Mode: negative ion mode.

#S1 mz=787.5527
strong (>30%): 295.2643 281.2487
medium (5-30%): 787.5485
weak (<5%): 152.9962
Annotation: PG 18:1_19:1, C43H81O10P, [M-H]-; phosphatidylglycerol (or its isomer BMP) by its class-specific fragments.
Peak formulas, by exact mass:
- 152.9962 C3H6O5P-
- 281.2487 C18H33O2-
- 295.2643 C19H35O2-
- 787.5485 C43H80O10P- (precursor)

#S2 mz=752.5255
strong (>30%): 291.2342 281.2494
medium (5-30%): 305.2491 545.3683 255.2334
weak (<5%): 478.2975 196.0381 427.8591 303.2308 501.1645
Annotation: Lipid: PE 18:1_19:3 (C42H76NO8P, [M-H]-).
Peak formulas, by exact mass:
- 196.0381 C5H11NO5P-
- 255.2334 C16H31O2-
- 281.2494 C18H33O2-
- 291.2342 C19H31O2-
- 305.2491 C20H33O2-

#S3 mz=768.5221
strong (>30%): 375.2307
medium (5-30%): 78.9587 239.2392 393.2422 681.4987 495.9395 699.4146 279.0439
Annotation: Ion C42H75NO9P-, likely [M-H]- of C42H76NO9P; structure open. Likely class: Glycerophospholipids. (p = 0.98).
Peak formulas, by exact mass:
- 78.9587 O3P-
- 239.2392 C16H31O-
- 279.0439 C13H12O5P-
- 375.2307 C19H36O5P-
- 393.2422 C19H38O6P-
- 681.4987 C42H67NO6-•

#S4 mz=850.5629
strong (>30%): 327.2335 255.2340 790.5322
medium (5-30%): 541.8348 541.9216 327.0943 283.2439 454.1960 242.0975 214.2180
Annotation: Lipid PC 38:6 (C46H80NO8P, [M+HCOO]-); chains and positions are not fixed. (p = 0.92).
Peak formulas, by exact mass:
- 214.2180 C13H28NO-
- 242.0975 C18H12N-
- 255.2340 C16H31O2-
- 283.2439 C21H31-
- 327.2335 C22H31O2-

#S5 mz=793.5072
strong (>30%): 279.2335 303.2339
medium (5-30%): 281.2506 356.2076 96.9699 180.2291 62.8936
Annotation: Ion C44H74O10P-, likely [M-H]- of C44H75O10P; structure open. Likely class: Glycerophospholipids. (p = 0.97).
Peak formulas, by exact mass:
- 96.9699 H2O4P-
- 279.2335 C18H31O2-
- 303.2339 C20H31O2-

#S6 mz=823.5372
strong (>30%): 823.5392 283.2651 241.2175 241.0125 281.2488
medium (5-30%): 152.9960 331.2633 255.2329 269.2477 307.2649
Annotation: Head-group and chain ions give phosphatidylinositol: PI 15:0_18:0, C42H81O13P, [M-H]-.
Peak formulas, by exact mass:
- 152.9960 C3H6O5P-
- 241.0125 C6H10O8P-
- 241.2175 C15H29O2-
- 255.2329 C16H31O2-
- 281.2488 C18H33O2-
- 283.2651 C18H35O2-
- 307.2649 C20H35O2-
- 823.5392 C42H80O13P- (precursor)

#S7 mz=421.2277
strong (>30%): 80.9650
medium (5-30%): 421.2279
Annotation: Ion C20H37O7S-, likely [M-H]- of C20H38O7S; structure open. Likely class: Fatty Acyls. (p = 0.92).
Peak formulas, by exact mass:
- 80.9650 HO3S-
- 421.2279 C20H37O7S- (precursor)
Possible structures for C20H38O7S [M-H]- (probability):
- 44% Docusate, CCCCC(CC)COC(=O)CC(C(=O)OCC(CC)CCCC)S(=O)(=O)O
- 12% 1,4-dioctoxy-1,4-dioxobutane-2-sulfonic acid, CCCCCCCCOC(=O)CC(C(=O)OCCCCCCCC)S(=O)(=O)O
- 3% CCC(C)CCC(C)OC(=O)CC(C(=O)OC(C)CCC(C)CC)S(=O)(=O)O
- 3% 1,4-di(octan-3-yloxy)-1,4-dioxobutane-2-sulfonic acid, CCCCCC(CC)OC(=O)CC(C(=O)OC(CC)CCCCC)S(=O)(=O)O
- 38% none of these

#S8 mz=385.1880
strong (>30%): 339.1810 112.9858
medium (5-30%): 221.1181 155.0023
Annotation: Ion formula C19H29O8-; adduct and structure open. This ion alone may not settle the call. (p = 0.96).
Peak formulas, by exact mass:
- 221.1181 C13H17O3-
- 339.1810 C18H27O6- (CH2O2 lost)

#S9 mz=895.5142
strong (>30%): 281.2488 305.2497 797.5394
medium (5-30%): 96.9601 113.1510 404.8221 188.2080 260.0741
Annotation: Lipid PI 36:3 (C45H81O13P, [M+Cl]-); chains and positions are not fixed. This ion alone may not settle the call. (p = 0.92).
Peak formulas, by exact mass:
- 281.2488 C18H33O2-
- 305.2497 C20H33O2-

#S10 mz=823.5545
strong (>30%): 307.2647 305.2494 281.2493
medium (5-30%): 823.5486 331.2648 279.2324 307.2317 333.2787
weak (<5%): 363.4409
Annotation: Ion C46H80O10P-, likely [M-H]- of C46H81O10P; structure open. Likely class: Glycerophospholipids. (p = 0.97).
Peak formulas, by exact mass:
- 279.2324 C18H31O2-
- 281.2493 C18H33O2-
- 305.2494 C20H33O2-
- 307.2647 C20H35O2-
- 331.2648 C22H35O2-
- 823.5486 C46H80O10P- (precursor)

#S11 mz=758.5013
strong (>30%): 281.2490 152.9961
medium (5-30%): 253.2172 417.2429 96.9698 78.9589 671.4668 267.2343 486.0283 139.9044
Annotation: Head-group and chain ions give phosphatidylserine: PS 16:1_18:1, C40H74NO10P, [M-H]-.
Peak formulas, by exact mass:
- 78.9589 O3P-
- 96.9698 H2O4P-
- 152.9961 C3H6O5P-
- 253.2172 C16H29O2-
- 281.2490 C18H33O2-
- 417.2429 C21H38O6P-
- 671.4668 C37H68O8P- (C3H5NO2 lost)

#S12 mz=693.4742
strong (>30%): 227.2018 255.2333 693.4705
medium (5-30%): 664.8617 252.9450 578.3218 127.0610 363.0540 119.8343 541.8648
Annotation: Best ion formula, uncertain: C36H70O10P-.
Peak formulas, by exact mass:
- 227.2018 C14H27O2-
- 255.2333 C16H31O2-
- 693.4705 C36H70O10P- (precursor)

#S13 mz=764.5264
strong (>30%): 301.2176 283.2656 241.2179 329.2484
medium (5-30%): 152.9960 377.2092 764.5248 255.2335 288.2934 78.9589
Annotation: Lipid: PE 18:0_20:5 (C43H76NO8P, [M-H]-). Double-bond positions are not determined.
Peak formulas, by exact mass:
- 78.9589 O3P-
- 152.9960 C3H6O5P-
- 241.2179 C15H29O2-
- 255.2335 C16H31O2-
- 301.2176 C20H29O2-
- 329.2484 C22H33O2-
- 377.2092 C18H34O6P-
- 764.5248 C43H75NO8P- (precursor)

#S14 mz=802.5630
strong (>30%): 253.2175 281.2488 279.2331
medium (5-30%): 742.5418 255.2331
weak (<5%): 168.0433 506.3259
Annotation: Level 3: PC 16:1_18:1 | C42H80NO8P | [M+HCOO]-.
Peak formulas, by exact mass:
- 168.0433 C4H11NO4P-
- 253.2175 C16H29O2-
- 255.2331 C16H31O2-
- 279.2331 C18H31O2-
- 281.2488 C18H33O2-
- 506.3259 C25H49NO7P-
- 742.5418 C41H77NO8P- (C2H4O2 lost)

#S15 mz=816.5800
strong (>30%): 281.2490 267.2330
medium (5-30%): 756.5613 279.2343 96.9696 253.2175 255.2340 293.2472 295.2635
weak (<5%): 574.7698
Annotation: Ion C44H83NO10P-, likely [M+HCOO]- of C43H82NO8P; structure open. Likely class: Glycerophospholipids. (p = 0.95).
Peak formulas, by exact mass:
- 96.9696 H2O4P-
- 253.2175 C16H29O2-
- 255.2340 C16H31O2-
- 267.2330 C17H31O2-
- 281.2490 C18H33O2-
- 295.2635 C19H35O2-

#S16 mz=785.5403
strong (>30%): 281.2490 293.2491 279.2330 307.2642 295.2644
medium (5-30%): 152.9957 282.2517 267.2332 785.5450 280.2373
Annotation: Level 3: PG 37:3 | C43H79O10P | [M-H]-.
Peak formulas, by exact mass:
- 152.9957 C3H6O5P-
- 267.2332 C17H31O2-
- 279.2330 C18H31O2-
- 281.2490 C18H33O2-
- 293.2491 C19H33O2-
- 295.2644 C19H35O2-
- 307.2642 C20H35O2-

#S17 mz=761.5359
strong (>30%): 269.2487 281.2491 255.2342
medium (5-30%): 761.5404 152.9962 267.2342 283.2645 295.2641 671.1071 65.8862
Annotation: PG 17:0_18:1, C41H79O10P, [M-H]-; phosphatidylglycerol (or its isomer BMP) by its class-specific fragments.
Peak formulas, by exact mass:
- 152.9962 C3H6O5P-
- 269.2487 C17H33O2-
- 281.2491 C18H33O2-
- 283.2645 C18H35O2-
- 295.2641 C19H35O2-
- 761.5404 C41H78O10P- (precursor)

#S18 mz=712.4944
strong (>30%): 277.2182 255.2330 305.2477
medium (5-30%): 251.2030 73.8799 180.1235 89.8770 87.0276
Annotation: Ion C39H71NO8P-, likely [M-H]- of C39H72NO8P; structure open. Likely class: Glycerophospholipids. (p = 0.98).
Peak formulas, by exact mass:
- 180.1235 C7H18NO4-
- 255.2330 C16H31O2-
- 277.2182 C18H29O2-

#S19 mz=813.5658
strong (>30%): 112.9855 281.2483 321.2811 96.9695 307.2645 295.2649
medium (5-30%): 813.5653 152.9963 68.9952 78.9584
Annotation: Fragments are those of a phosphatidylglycerol (or its isomer BMP). Mass fits PG 39:3, C45H83O10P, as [M-H]-. Only the total of carbons and double bonds is known.
Peak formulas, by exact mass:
- 78.9584 O3P-
- 96.9695 H2O4P-
- 152.9963 C3H6O5P-
- 281.2483 C18H33O2-
- 295.2649 C19H35O2-
- 307.2645 C20H35O2-
- 321.2811 C21H37O2-
- 813.5653 C45H82O10P- (precursor)

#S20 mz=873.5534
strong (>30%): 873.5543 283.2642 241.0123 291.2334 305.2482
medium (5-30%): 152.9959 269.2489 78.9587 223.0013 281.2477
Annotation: PI 37:3, C46H83O13P, [M-H]-; phosphatidylinositol by its class-specific fragments.
Peak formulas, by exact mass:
- 78.9587 O3P-
- 152.9959 C3H6O5P-
- 223.0013 C6H8O7P-
- 241.0123 C6H10O8P-
- 269.2489 C17H33O2-
- 283.2642 C18H35O2-
- 291.2334 C19H31O2-
- 305.2482 C20H33O2-
- 873.5543 C46H82O13P- (precursor)

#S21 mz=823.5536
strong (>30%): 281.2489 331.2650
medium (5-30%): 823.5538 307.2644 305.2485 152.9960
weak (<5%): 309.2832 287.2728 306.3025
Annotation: Head-group and chain ions give phosphatidylglycerol (or its isomer BMP): PG 18:1_22:4, C46H81O10P, [M-H]-.
Peak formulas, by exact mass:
- 152.9960 C3H6O5P-
- 281.2489 C18H33O2-
- 305.2485 C20H33O2-
- 307.2644 C20H35O2-
- 331.2650 C22H35O2-
- 823.5538 C46H80O10P- (precursor)

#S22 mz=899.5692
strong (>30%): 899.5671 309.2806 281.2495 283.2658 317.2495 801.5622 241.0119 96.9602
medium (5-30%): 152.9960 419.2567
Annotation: PI 18:0_21:4, C48H85O13P, [M-H]-; phosphatidylinositol by its class-specific fragments.
Peak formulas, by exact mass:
- 152.9960 C3H6O5P-
- 241.0119 C6H10O8P-
- 281.2495 C18H33O2-
- 309.2806 C20H37O2-
- 317.2495 C21H33O2-
- 419.2567 C21H40O6P-
- 899.5671 C48H84O13P- (precursor)

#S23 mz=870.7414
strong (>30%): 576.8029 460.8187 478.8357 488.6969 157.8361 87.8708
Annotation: Not annotated.

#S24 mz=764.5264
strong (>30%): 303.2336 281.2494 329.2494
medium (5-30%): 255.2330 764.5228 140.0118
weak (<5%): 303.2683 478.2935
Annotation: PE 18:1_20:4, C43H76NO8P, [M-H]-; phosphatidylethanolamine by its class-specific fragments.
Peak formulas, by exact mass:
- 140.0118 C2H7NO4P-
- 255.2330 C16H31O2-
- 281.2494 C18H33O2-
- 303.2336 C20H31O2-
- 329.2494 C22H33O2-
- 478.2935 C23H45NO7P-
- 764.5228 C43H75NO8P- (precursor)

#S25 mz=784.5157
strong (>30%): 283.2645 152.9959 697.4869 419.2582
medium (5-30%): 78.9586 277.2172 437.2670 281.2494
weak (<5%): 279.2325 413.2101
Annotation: Ion C42H75NO10P-, likely [M-H]- of C42H76NO10P; structure open. Likely class: Glycerophospholipids. (p = 0.99).
Peak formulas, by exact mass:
- 78.9586 O3P-
- 152.9959 C3H6O5P-
- 277.2172 C18H29O2-
- 279.2325 C18H31O2-
- 281.2494 C18H33O2-
- 283.2645 C18H35O2-
- 413.2101 C21H34O6P-
- 437.2670 C21H42O7P-

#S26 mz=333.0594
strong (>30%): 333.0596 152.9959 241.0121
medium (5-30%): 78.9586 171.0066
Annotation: Ion C9H18O11P-, likely [M-H]- of C9H19O11P; structure open. Likely class: Glycerophospholipids. (p = 1.00).
Peak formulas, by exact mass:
- 78.9586 O3P-
- 152.9959 C3H6O5P-
- 171.0066 C3H8O6P-
- 241.0121 C6H10O8P- (C3H8O3 lost)
- 333.0596 C9H18O11P- (precursor)
Possible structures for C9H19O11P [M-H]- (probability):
- 49% Glycerylphosphoinositol, O=P(O)(OCC(O)CO)OC1C(O)C(O)C(O)C(O)C1O
- 7% O=P(O)(OCC(O)CO)OC1OC(CO)C(O)C(O)C1O
- 3% O=P(O)(OC(CO)CO)OC1C(O)C(O)C(O)C(O)C1O (in silico)
- 41% none of these

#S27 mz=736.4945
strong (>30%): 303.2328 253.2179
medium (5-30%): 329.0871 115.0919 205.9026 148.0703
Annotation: Ion C41H71NO8P-, likely [M-H]- of C41H72NO8P; structure open. Likely class: Glycerophospholipids. (p = 0.95).
Peak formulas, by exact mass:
- 253.2179 C16H29O2-
- 303.2328 C20H31O2-

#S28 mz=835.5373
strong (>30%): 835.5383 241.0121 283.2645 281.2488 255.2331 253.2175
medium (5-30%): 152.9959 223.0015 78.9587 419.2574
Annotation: Fragments are those of a phosphatidylinositol. Mass fits PI 34:1, C43H81O13P, as [M-H]-. Only the total of carbons and double bonds is known.
Peak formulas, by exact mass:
- 78.9587 O3P-
- 152.9959 C3H6O5P-
- 223.0015 C6H8O7P-
- 241.0121 C6H10O8P-
- 253.2175 C16H29O2-
- 255.2331 C16H31O2-
- 281.2488 C18H33O2-
- 283.2645 C18H35O2-
- 419.2574 C21H40O6P-
- 835.5383 C43H80O13P- (precursor)

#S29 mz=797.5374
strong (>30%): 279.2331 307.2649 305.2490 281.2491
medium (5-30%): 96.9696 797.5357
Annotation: Lipid: PG 38:4 (C44H79O10P, [M-H]-). Sum composition; the individual chains are not resolved.
Peak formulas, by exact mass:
- 96.9696 H2O4P-
- 279.2331 C18H31O2-
- 281.2491 C18H33O2-
- 305.2490 C20H33O2-
- 307.2649 C20H35O2-
- 797.5357 C44H78O10P- (precursor)

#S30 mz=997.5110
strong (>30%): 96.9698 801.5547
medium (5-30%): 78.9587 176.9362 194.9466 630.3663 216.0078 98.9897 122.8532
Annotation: No annotation.

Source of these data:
Organism: Homo sapiens
Mass spectrometer: Thermo Q Exactive Orbitrap
Method: negative polarity, reversed-phase C18
Strain: LNCaP AI
Material: LNCaP AI cells
Extract: butanol-methanol (1:1)
Sample: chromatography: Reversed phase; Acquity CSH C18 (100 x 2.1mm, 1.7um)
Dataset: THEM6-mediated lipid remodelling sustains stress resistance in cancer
